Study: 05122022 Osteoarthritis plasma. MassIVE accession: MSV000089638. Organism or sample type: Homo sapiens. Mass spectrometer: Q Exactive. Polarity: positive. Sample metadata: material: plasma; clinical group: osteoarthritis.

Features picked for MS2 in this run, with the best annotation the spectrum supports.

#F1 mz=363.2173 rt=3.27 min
**major (> 33 %)** 121.0649 [C8H9O+] 363.2175 [C21H31O5+ precursor]
**moderate (8–33 %)** 97.0647 [C6H9O+] 109.0649 [C7H9O+] 119.0853 [C9H11+] 123.0804 [C8H11O+] 135.0803 [C9H11O+] 145.1013 [C11H13+] 147.1171 [C11H15+] 159.1170 [C12H15+] 163.1116 [C11H15O+] 169.1011 [C13H13+ (loss of C8H18O5)] 187.1120 [C13H15O+ (loss of C8H16O4)] 241.1589 [C17H21O+ (loss of C4H10O4)] 267.1743 [C19H23O+ (loss of C2H8O4)] 269.1904 [C19H25O+ (loss of C2H6O4)] 291.1753 [C21H23O+ (loss of H8O4)] 297.1847 [C20H25O2+ (loss of CH6O3)] 309.1843 [C21H25O2+ (loss of 3 H2O)] 327.1951 [C21H27O3+ (loss of 2 H2O)] 345.2048
**minor (≤ 8 %)** 161.0960 [C11H13O+]
Call: Putatively Hydrocortisone (C21H30O5, [M+H]+): CC12CCC(=O)C=C1CCC1C2C(O)CC2(C)C1CCC2(O)C(=O)CO. Class: Steroids and steroid derivatives.

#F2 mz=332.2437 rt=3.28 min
**major (> 33 %)** 85.0285 [C4H5O2+] 332.2433 [C17H34NO5+ precursor]
**moderate (8–33 %)** 60.0813 [C3H10N+] 145.0495 [C6H9O4+ (loss of C11H25NO)]
**minor (≤ 8 %)** 69.0701 103.0390 135.1168 144.1021 153.1274 171.1376 255.1598 273.1705 313.6687
Call: [M+H]+ of CAR 10:0;O, C17H33NO5 (rule-based lipid annotation).

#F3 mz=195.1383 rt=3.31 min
**major (> 33 %)** 121.1012 [C9H13+ (loss of C3H6O2)] 137.0962 [C9H13O+ (loss of C3H6O)] 195.1375 [C12H19O2+ precursor]
**moderate (8–33 %)** 85.0649 [C5H9O+ (loss of C7H10O)] 93.0698 [C7H9+ (loss of C5H10O2)] 107.0855 [C8H11+ (loss of C4H8O2)] 109.1010 [C8H13+ (loss of C4H6O2)] 111.0805 [C7H11O+ (loss of C5H8O)] 119.0858 [C9H11+ (loss of C3H8O2)] 135.0806 [C9H11O+ (loss of C3H8O)] 135.1166 [C10H15+ (loss of C2H4O2)] 149.1328 [C11H17+ (loss of CH2O2)] 159.1180 [C12H15+ (loss of 2 H2O)] 177.1278 [C12H17O+ (loss of H2O)]
**minor (≤ 8 %)** 69.0705 [C5H9+ (loss of C7H10O2)] 74.9074 83.0857 [C6H11+ (loss of C6H8O2)] 95.0855 [C7H11+ (loss of C5H8O2)] 104.0002 136.0480 177.0346 186.0972
Call: The ion is C12H19O2+.

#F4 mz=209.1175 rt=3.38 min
**major (> 33 %)** 135.0805 [C9H11O+ (loss of C3H6O2)]
**moderate (8–33 %)** 107.0492 [C7H7O+ (loss of C5H10O2)] 121.1009 [C9H13+ (loss of C3H4O3)] 145.1011 [C11H13+ (loss of CH2O2 + H2O)] 147.1171 [C11H15+ (loss of CH2O3)] 149.0965 [C10H13O+ (loss of C2H4O2)] 163.1114 [C11H15O+ (loss of CH2O2)] 191.1073 [C12H15O2+ (loss of H2O)] 209.1178 [C12H17O3+ precursor]
**minor (≤ 8 %)** 68.9065 71.0494 95.0858 107.0858 115.8390 151.0771 153.0547 [C8H9O3+ (loss of C4H8)]
Call: The ion is C12H17O3+.

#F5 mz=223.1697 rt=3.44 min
**major (> 33 %)** 81.0702 [C6H9+ (loss of C8H14O2)] 93.0699 [C7H9+ (loss of C7H14O2)] 107.0857 [C8H11+ (loss of C6H12O2)] 121.1011 [C9H13+ (loss of C5H10O2)] 135.0804 [C9H11O+ (loss of C5H12O)] 163.1482 [C12H19+ (loss of C2H4O2)] 205.1582 [C14H21O+ (loss of H2O)] 223.1693 [C14H23O2+ precursor]
**moderate (8–33 %)** 67.0544 [C5H7+ (loss of C9H16O2)] 79.0544 [C6H7+ (loss of C8H16O2)] 91.0544 [C7H7+ (loss of C7H16O2)] 95.0857 [C7H11+ (loss of C7H12O2)] 109.1011 [C8H13+ (loss of C6H10O2)] 123.0803 [C8H11O+ (loss of C6H12O)] 131.0855 135.1165 [C10H15+ (loss of C4H8O2)] 145.1015 [C11H13+ (loss of C3H10O2)] 149.0965 [C10H13O+ (loss of C4H10O)] 153.0911 [C9H13O2+ (loss of C5H10)] 161.1330 [C12H17+ (loss of C2H6O2)] 163.1113 [C11H15O+ (loss of C3H8O)] 187.1481 [C14H19+ (loss of 2 H2O)]
Call: The ion is C14H23O2+.

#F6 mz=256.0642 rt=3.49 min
**major (> 33 %)** 241.0405 [C10H11NO4S+•] 256.0639 [C11H14NO4S+ precursor]
**moderate (8–33 %)** 226.0172 [C9H8NO4S+ (loss of C2H6)]
**minor (≤ 8 %)** 196.0608 224.0377 [C10H10NO3S+ (loss of CH4O)] 225.0450 241.0155
Call: Formula only (level 4): C11H13NO4S, [M+H]+.

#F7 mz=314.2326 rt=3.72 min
**major (> 33 %)** 85.0286 [C4H5O2+] 314.2326 [C17H32NO4+ precursor]
**moderate (8–33 %)** 60.0813 [C3H10N+]
**minor (≤ 8 %)** 69.0701 144.1019 255.1597 [C14H23O4+ (loss of C3H9N)]
Call: [M+H]+ of CAR 10:1, C17H31NO4 (rule-based lipid annotation).

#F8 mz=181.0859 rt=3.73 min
**major (> 33 %)** 181.0860 [C10H13O3+ precursor]
**moderate (8–33 %)** 139.0390 [C7H7O3+ (loss of C3H6)] 153.0548 [C8H9O3+ (loss of C2H4)] 163.0755 [C10H11O2+ (loss of H2O)]
**minor (≤ 8 %)** 57.0340 [C3H5O+ (loss of C7H8O2)] 65.0390 [C5H5+ (loss of C5H8O3)] 67.0546 [C5H7+ (loss of C5H6O3)] 71.0495 [C4H7O+ (loss of C6H6O2)] 79.0545 [C6H7+ (loss of C4H6O3)] 91.0544 [C7H7+ (loss of C3H6O3)] 93.0336 [C6H5O+ (loss of C4H8O2)] 93.0700 [C7H9+ (loss of C3H4O3)] 95.0856 [C7H11+ (loss of C3H2O3)] 107.0856 [C8H11+ (loss of C2H2O3)] 113.0234 [C5H5O3+ (loss of C5H8)] 121.0285 [C7H5O2+ (loss of C3H8O)] 121.0648 [C8H9O+ (loss of C2H4O2)] 123.0805 [C8H11O+ (loss of C2H2O2)] 135.0442 [C8H7O2+ (loss of C2H6O)] 135.0805 [C9H11O+ (loss of CH2O2)] 139.0750 152.0469
Call: Likely formula C10H12O3 ([M+H]+, ion C10H13O3+).
Possible structures for C10H12O3 [M+H]+ (probability): 1-(2,4-Dihydroxyphenyl)-1-butanone, CCCC(=O)c1ccc(O)cc1O 7% | 4-hydroxy-6-[(E)-pent-1-enyl]pyran-2-one, CCCC=Cc1cc(O)cc(=O)o1 5% | something else 88%

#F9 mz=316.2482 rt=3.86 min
**major (> 33 %)** 85.0286 [C4H5O2+] 316.2486 [C17H34NO4+ precursor]
**moderate (8–33 %)** 60.0813 [C3H10N+] 257.1750 [C14H25O4+ (loss of C3H9N)]
**minor (≤ 8 %)** 144.1022 [C7H14NO2+ (loss of C10H20O2)] 155.1432 [C10H19O+ (loss of C7H15NO3)]
Call: Lipid CAR 10:0 (C17H33NO4, [M+H]+), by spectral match. Belongs to acylcarnitine.

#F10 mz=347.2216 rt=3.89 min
**major (> 33 %)** 165.0911 [C10H13O2+ (loss of C11H18O2)] 203.1066 [C13H15O2+ (loss of C8H16O2)]
**moderate (8–33 %)** 81.0701 [C6H9+] 149.0962 [C10H13O+ (loss of C11H18O3)] 175.1116 [C12H15O+ (loss of C9H16O3)] 177.0912 [C11H13O2+ (loss of C10H18O2)] 177.1273 [C12H17O+ (loss of C9H14O3)] 191.1068 [C12H15O2+ (loss of C9H16O2)] 205.1224 [C13H17O2+ (loss of C8H14O2)] 217.1229 [C14H17O2+ (loss of C7H14O2)] 311.2009 [C21H27O2+ (loss of 2 H2O)] 329.2110 [C21H29O3+ (loss of H2O)] 347.2213 [C21H31O4+ precursor]
**minor (≤ 8 %)** 69.0702 [C5H9+] 93.0698 [C7H9+] 95.0854 [C7H11+] 107.0857 [C8H11+] 159.1170 [C12H15+ (loss of C9H16O4)] 189.0910 [C12H13O2+ (loss of C9H18O2)] 199.1117 [C14H15O+ (loss of C7H16O3)] 231.1390 [C15H19O2+ (loss of C6H12O2)] 319.1910 [C19H27O4+ (loss of C2H4)]
Call: The ion is C21H31O4+.

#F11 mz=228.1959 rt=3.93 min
**major (> 33 %)** 81.0701 [C6H9+ (loss of C7H17NO2)] 95.0856 [C7H11+ (loss of C6H15NO2)] 109.1012 [C8H13+ (loss of C5H13NO2)] 175.1482 [C13H19+ (loss of 2 H2O + NH3)]
**moderate (8–33 %)** 55.0548 [C4H7+ (loss of C9H19NO2)] 67.0546 [C5H7+ (loss of C8H19NO2)] 69.0702 [C5H9+ (loss of C8H17NO2)] 83.0857 [C6H11+ (loss of C7H15NO2)] 93.0699 [C7H9+ (loss of C6H17NO2)] 97.1014 [C7H13+ (loss of C6H13NO2)] 107.0857 [C8H11+ (loss of C5H15NO2)] 111.0804 [C7H11O+ (loss of C6H15NO)] 119.0856 [C9H11+ (loss of C4H15NO2)] 133.1012 [C10H13+ (loss of C3H13NO2)] 135.1166 [C10H15+ (loss of C3H11NO2)] 151.1484 [C11H19+ (loss of C2H7NO2)] 193.1587 [C13H21O+ (loss of H2O + NH3)] 211.1695 [C13H23O2+ (loss of NH3)]
**minor (≤ 8 %)** 123.1168 [C9H15+ (loss of C4H11NO2)] 137.0959 147.1166 [C11H15+ (loss of C2H11NO2)] 228.1956 [C13H26NO2+ precursor]
Call: The ion is C13H26NO2+. Class: Fatty Acyls.

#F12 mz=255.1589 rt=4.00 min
**major (> 33 %)** 195.1381 [C12H19O2+ (loss of C2H4O2)]
**moderate (8–33 %)** 57.0704 [C4H9+ (loss of C10H14O4)] 109.1013 [C8H13+ (loss of C6H10O4)] 139.0754 [C8H11O2+ (loss of C6H12O2)] 149.1326 [C11H17+ (loss of C3H6O4)] 151.1491 [C11H19+ (loss of C3H4O4)] 167.1434 [C11H19O+ (loss of C3H4O3)]
**minor (≤ 8 %)** 95.0856 [C7H11+ (loss of C7H12O4)] 111.0802 125.0963 [C8H13O+ (loss of C6H10O3)] 135.0806 [C9H11O+ (loss of C5H12O3)] 137.0962 [C9H13O+ (loss of C5H10O3)] 167.1070 177.1286 182.2253 191.1431 193.1586 [C13H21O+ (loss of CH2O3)] 255.1595 [C14H23O4+ precursor]
Call: Likely formula C14H22O4 ([M+H]+, ion C14H23O4+).

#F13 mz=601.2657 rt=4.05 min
**major (> 33 %)** 299.1392 [C17H19N2O3+]
**moderate (8–33 %)** 285.1229 [C16H17N2O3+] 303.1344 [C16H19N2O4+]
**minor (≤ 8 %)** 243.1131 [C14H15N2O2+] 255.1136 271.1435 [C16H19N2O2+] 300.1433 301.1542 313.9047 505.1428 512.7928
Call: The ion is C33H37N4O7+. Class: Tetrapyrroles and derivatives.

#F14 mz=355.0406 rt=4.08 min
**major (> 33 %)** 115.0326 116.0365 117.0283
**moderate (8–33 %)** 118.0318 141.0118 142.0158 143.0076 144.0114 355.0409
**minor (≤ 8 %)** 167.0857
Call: No annotation.

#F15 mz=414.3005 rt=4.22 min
**major (> 33 %)** 76.0396 [C2H6NO2+] 158.0815 [C7H12NO3+ (piece *C(C)CCC(=O)NCC(=O)O)] 161.1327 [C12H17+] 175.1479 [C13H19+] 201.1642 [C15H21+] 215.1793 [C16H23+ (loss of C10H17NO3)] 321.2577 [C24H33+ (loss of C2H7NO3)] 339.2689 [C24H35O+ (loss of C2H5NO2)] 414.3001 [C26H40NO3+ precursor]
**moderate (8–33 %)** 81.0700 [C6H9+] 95.0856 [C7H11+] 105.0699 [C8H9+] 107.0859 [C8H11+] 119.0854 [C9H11+] 121.1015 [C9H13+] 133.1012 [C10H13+] 135.1173 [C10H15+] 147.1172 [C11H15+] 149.1325 [C11H17+] 159.1171 [C12H15+] 177.1274 [C12H17O+] 189.1638 [C14H21+]
Call: C26H43NO5, seen as [M+H-2H2O]+. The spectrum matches Glycoursodeoxycholic acid, CC(CCC(=O)NCC(=O)O)C1CCC2C3C(O)CC4CC(O)CCC4(C)C3CCC12C (MSI level 2). Belongs to Lipids and lipid-like molecules > Steroids and steroid derivatives.

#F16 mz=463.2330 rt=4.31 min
**major (> 33 %)** 141.0182 [C6H5O4+] 191.1067 [C12H15O2+] 205.1225 [C13H17O2+] 287.2006 [C19H27O2+ (loss of C6H8O6)]
**moderate (8–33 %)** 85.0286 [C4H5O2+] 95.0128 [C5H3O2+] 113.0233 [C5H5O3+] 149.0596 [C9H9O2+] 163.0751 [C10H11O2+] 165.0909 [C10H13O2+] 217.1222 [C14H17O2+] 245.1540 [C16H21O2+]
**minor (≤ 8 %)** 73.0288 [C3H5O2+] 99.0076 [C4H3O3+] 103.0391 [C4H7O3+] 109.1012 [C8H13+] 131.0347 [C5H7O4+] 159.0294 [C6H7O5+] 231.1380 [C15H19O2+] 271.2064 [C19H27O+ (loss of C6H8O7)] 285.1855 [C19H25O2+ (loss of C6H10O6)] 297.1842
Call: The ion is C25H35O8+.

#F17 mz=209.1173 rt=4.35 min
**major (> 33 %)** 139.0389 [C7H7O3+ (loss of C5H10)] 153.0547 [C8H9O3+ (loss of C4H8)] 209.1173 [C12H17O3+ precursor]
**moderate (8–33 %)** 135.0440 [C8H7O2+ (loss of C4H10O)]
**minor (≤ 8 %)** 57.0704 [C4H9+ (loss of C8H8O3)] 69.0702 79.0544 81.0702 85.0649 93.0700 121.0285 [C7H5O2+ (loss of C5H12O)] 123.0803 163.1119 191.1063
Call: The ion is C12H17O3+.

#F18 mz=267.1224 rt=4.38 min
**major (> 33 %)** 107.0492 [C7H7O+ (loss of C7H12O4)] 267.1223 [C14H19O5+ precursor]
**moderate (8–33 %)** 71.0494 [C4H7O+ (loss of C10H12O4)] 83.0493 [C5H7O+ (loss of C9H12O4)]
**minor (≤ 8 %)** 101.0598 [C5H9O2+ (loss of C9H10O3)] 121.0647 [C8H9O+ (loss of C6H10O4)] 123.0806 159.0806 [C11H11O+ (loss of C3H8O4)] 161.0810 [C7H13O4+ (loss of C7H6O)] 209.0783 209.1173
Call: The ion is C14H19O5+.

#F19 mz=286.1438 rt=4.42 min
**major (> 33 %)** 201.0546 [C12H9O3+ (piece *C(=O)C=CC=Cc1ccc2c(c1)OCO2)] 286.1439 [C17H20NO3+ precursor]
**moderate (8–33 %)** 135.0441 [C8H7O2+ (loss of C9H13NO)]
**minor (≤ 8 %)** 69.0702 84.0810 [C5H10N+ tetrahydropyridinium (piperidine type)] 86.0965 [C5H12N+ (piece *N1CCCCC1)] 112.0757 [C6H10NO+ (piece *C(=O)N1CCCCC1)] 115.0541 [C9H7+ (loss of C8H13NO3)] 143.0492 [C10H7O+ (loss of C7H13NO2)] 171.0441 [C11H7O2+ (loss of C6H13NO)] 173.0598 [C11H9O2+ (piece *C=CC=Cc1ccc2c(c1)OCO2)]
Call: Level 2: Piperine | C17H19NO3 | [M+H]+ | O=C(C=CC=Cc1ccc2c(c1)OCO2)N1CCCCC1. (Alkaloids and derivatives)

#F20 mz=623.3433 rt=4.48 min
**major (> 33 %)** 255.2109 [C19H27+]
**moderate (8–33 %)** 145.1013 [C11H13+] 147.1169 [C11H15+] 159.1170 [C12H15+] 161.1326 [C12H17+] 173.1326 [C13H17+] 273.2215 [C19H29O+]
**minor (≤ 8 %)** 81.0701 85.0286 95.0855 99.0441 [C5H7O2+] 105.0701 107.0855 109.1013 119.0855 121.1014 133.1011 135.1167 141.0183 [C6H5O4+] 256.2146 411.2900 449.2542 [C25H37O7+ (loss of C8H14O4)]
Call: Likely formula C33H50O11 ([M+H]+, ion C33H51O11+). Class: Steroids and steroid derivatives.
Possible structures for C33H50O11 [M+H]+ (probability): CC1C2C(CC3C4CCC5CC(OC6OC(C(=O)O)C(O)C(O)C6O)CCC5(C)C4CCC32C)OC12CCC(C(=O)O)CO2 (in silico) 14% | something else 86%

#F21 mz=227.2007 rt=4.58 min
**major (> 33 %)** 69.0702 [C5H9+ (loss of C9H18O2)] 83.0857 [C6H11+ (loss of C8H16O2)] 95.0856 [C7H11+ (loss of C7H16O2)] 107.0855 [C8H11+ (loss of C6H16O2)] 109.1012 [C8H13+ (loss of C6H14O2)] 121.1012 [C9H13+ (loss of C5H14O2)] 123.1169 [C9H15+ (loss of C5H12O2)] 135.1168 149.1327 [C11H17+ (loss of C3H10O2)] 151.1483 [C11H19+ (loss of C3H8O2)] 191.1795 [C14H23+ (loss of 2 H2O)]
**moderate (8–33 %)** 55.0547 [C4H7+ (loss of C10H20O2)] 57.0703 [C4H9+ (loss of C10H18O2)] 67.0546 [C5H7+ (loss of C9H20O2)] 81.0700 [C6H9+ (loss of C8H18O2)] 85.0650 [C5H9O+ (loss of C9H18O)] 90.9768 93.0698 [C7H9+ (loss of C7H18O2)] 97.1013 [C7H13+ (loss of C7H14O2)] 99.0806 [C6H11O+ (loss of C8H16O)] 227.1998 [C14H27O2+ precursor]
**minor (≤ 8 %)** 111.1166 [C8H15+ (loss of C6H12O2)]
Call: The ion is C14H27O2+.

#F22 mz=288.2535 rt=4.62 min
**major (> 33 %)** 88.0757 [C4H10NO+] 90.9767 106.0862 [C4H12NO2+ (loss of C12H22O)]
**moderate (8–33 %)** 70.0654 [C4H8N+] 220.9350 227.2000 [C14H27O2+ (loss of C2H7NO)] 271.1734 288.2526 [C16H34NO3+ precursor]
**minor (≤ 8 %)** 66.0383 74.0233 [C2H4NO2+] 101.0415 137.1098
Call: [M+H]+ of C16H33NO3: Lauryl diethanolamide, CCCCCCCCCCCC(=O)N(CCO)CCO, or an isomer much like it. Class: Fatty Acyls.
Possible structures for C16H33NO3 [M+H]+ (probability): Lauryl diethanolamide, CCCCCCCCCCCC(=O)N(CCO)CCO 94% | something else 6%

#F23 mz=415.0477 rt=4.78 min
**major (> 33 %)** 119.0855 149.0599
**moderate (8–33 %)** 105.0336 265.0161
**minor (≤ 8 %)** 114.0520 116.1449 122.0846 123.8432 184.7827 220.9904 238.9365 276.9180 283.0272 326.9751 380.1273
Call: Unknown.

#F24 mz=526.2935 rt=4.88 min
**major (> 33 %)** 385.2736 [C25H37O3+ (loss of C2H8NO4P)]
**moderate (8–33 %)** 67.0547 [C5H7+] 79.0545 [C6H7+] 81.0703 [C6H9+] 91.0543 [C7H7+] 93.0698 [C7H9+] 95.0856 [C7H11+] 105.0697 [C8H9+] 107.0855 [C8H11+] 117.0698 [C9H9+] 119.0858 [C9H11+] 131.0855 [C10H11+] 133.1015 [C10H13+] 145.1011 [C11H13+] 313.9225 385.2257
**minor (≤ 8 %)** 69.0703 [C5H9+] 121.1012 [C9H13+] 129.0703 [C10H9+] 141.0695 [C11H9+] 143.0853 [C11H11+] 157.1018 [C12H13+]
Call: Level 3: LPE 22:6 | C27H44NO7P | [M+H]+.

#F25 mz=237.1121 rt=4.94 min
**major (> 33 %)** 209.1174 [C12H17O3+ (loss of CO)]
**moderate (8–33 %)** 57.0705 [C4H9+ (loss of C9H8O4)] 111.0441 [C6H7O2+ (loss of C7H10O2)] 153.0548 [C8H9O3+ (loss of C5H8O)] 181.0496 [C9H9O4+ (loss of C4H8)] 181.1221 [C11H17O2+ (loss of C2O2)] 191.1069 [C12H15O2+ (loss of CH2O2)] 237.1118 [C13H17O4+ precursor]
**minor (≤ 8 %)** 83.0494 [C5H7O+ (loss of C8H10O3)] 97.0648 107.0854 109.0284 [C6H5O2+ (loss of C7H12O2)] 121.1009 125.0596 [C7H9O2+ (loss of C6H8O2)] 135.0444 [C8H7O2+ (loss of C5H10O2)] 149.0968 163.0389 163.1124 177.0906 179.1059 195.1033 219.1021 [C13H15O3+ (loss of H2O)]
Call: The ion is C13H17O4+.
